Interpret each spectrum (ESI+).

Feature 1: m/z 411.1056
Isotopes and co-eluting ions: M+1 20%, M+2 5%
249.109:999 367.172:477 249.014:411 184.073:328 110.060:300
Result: Unknown. tR 266 s. CE 30.

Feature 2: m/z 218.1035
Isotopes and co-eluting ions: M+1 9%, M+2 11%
138.128:999[C9H16N+ (loss of CH4S2)] 93.070:424[C7H9+] 218.103:396[precursor] 121.101:179[C9H13+ (loss of CH7NS2)] 96.081:149[C6H10N+] 82.065:148[C5H8N+] 79.054:139[C6H7+] 95.086:118[C7H11+] 81.070:110[C6H9+] 170.100:91[C9H16NS+ (loss of CH4S)] 69.070:85[C5H9+] 55.055:51[C4H7+] 67.054:49[C5H7+] 58.065:45[C3H8N+] 72.081:45[C4H10N+] 84.081:44[C5H10N+] 70.065:41[C4H8N+] 80.983:38 97.101:37 56.050:29 136.112:25 110.097:25
Result: Likely formula C10H19NS2 ([M+H]+, ion C10H20NS2+). (p = 0.86). tR 281 s. CE 30.

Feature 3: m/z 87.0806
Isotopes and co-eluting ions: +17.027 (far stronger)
69.070:999[C5H9+ (loss of H2O)] 87.081:558[precursor] 57.070:112[C4H9+ (loss of CH2O)] 69.034:77 53.003:70 80.055:59
Result: Composition C5H11O+; not identified further. (p = 1.00). tR 278 s. CE 30.

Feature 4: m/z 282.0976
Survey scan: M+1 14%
207.065:999[C11H11O4+ (loss of C2H5NO2)] 175.039:390[C10H7O3+] 147.044:83[C9H7O2+] 119.049:64[C8H7O+] 103.039:50[C4H7O3+] 85.029:30 145.050:22
Result: Composition C13H16NO6+; not identified further. (p = 1.00). tR 273 s. CE 30.

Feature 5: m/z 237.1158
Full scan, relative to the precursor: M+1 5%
191.110:999[C9H19O2S+ (loss of CH2O2)] 109.101:126[C8H13+] 237.116:115[precursor] 67.054:81[C5H7+]
Result: Likely formula C10H20O4S ([M+H]+, ion C10H21O4S+). (p = 0.78). tR 271 s. CE 30.
Ranked candidates for C10H20O4S [M+H]+: 12% CS(=O)CCCCCCCC(O)C(=O)O (in silico); 88% none of these

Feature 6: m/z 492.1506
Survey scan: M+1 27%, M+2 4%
207.065:999[C11H11O4+] 268.082:952[C12H14NO6+] 181.086:899[C10H13O3+] 225.076:710[C11H13O5+] 124.039:597[C6H6NO2+] 183.065:419[C9H11O4+] 106.029:271[C6H4NO+] 175.039:224[C10H7O3+] 250.071:138[C12H12NO5+] 155.070:102[C8H11O3+] 474.140:83[C23H24NO10+ (loss of H2O)] 109.029:67[C6H5O2+] 81.034:56[C5H5O+] 149.060:41[C9H9O2+] 147.044:40[C9H7O2+] 119.049:34 85.029:34 127.039:34 97.028:31 69.034:31 123.044:30 78.034:21
Result: Composition C23H26NO11+; not identified further. (p = 0.97). tR 272 s. CE 30.

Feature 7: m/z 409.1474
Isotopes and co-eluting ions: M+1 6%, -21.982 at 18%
247.094:999[C12H16NaO4+] 409.146:432[precursor]
Result: Composition C18H26NaO9+; not identified further. (p = 0.95). tR 290 s. CE 30.

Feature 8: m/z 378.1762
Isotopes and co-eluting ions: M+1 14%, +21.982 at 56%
112.076:999[C6H10NO+] 140.071:888[C7H10NO2+] 70.065:296[C4H8N+] 158.081:244[C7H12NO3+] 284.113:210[C13H18NO6+ (loss of C3H10O3)] 117.085:180 302.123:58[C13H20NO7+ (loss of C3H8O2)] 109.029:58[C6H5O2+] 266.103:54[C13H16NO5+] 181.086:45[C10H13O3+] 118.089:33 127.039:28 163.075:25 147.081:25
Result: Composition C16H28NO9+; not identified further. Likely class: Carboxylic acids and derivatives. (p = 0.97). tR 285 s. CE 30.

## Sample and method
Organism: Arabidopsis thaliana
MS platform: Thermo Q Exactive HF hybrid Orbitrap
Sample: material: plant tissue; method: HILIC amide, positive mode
Data set: Arabidopsis Nit1 knockout metabolomics
Accession: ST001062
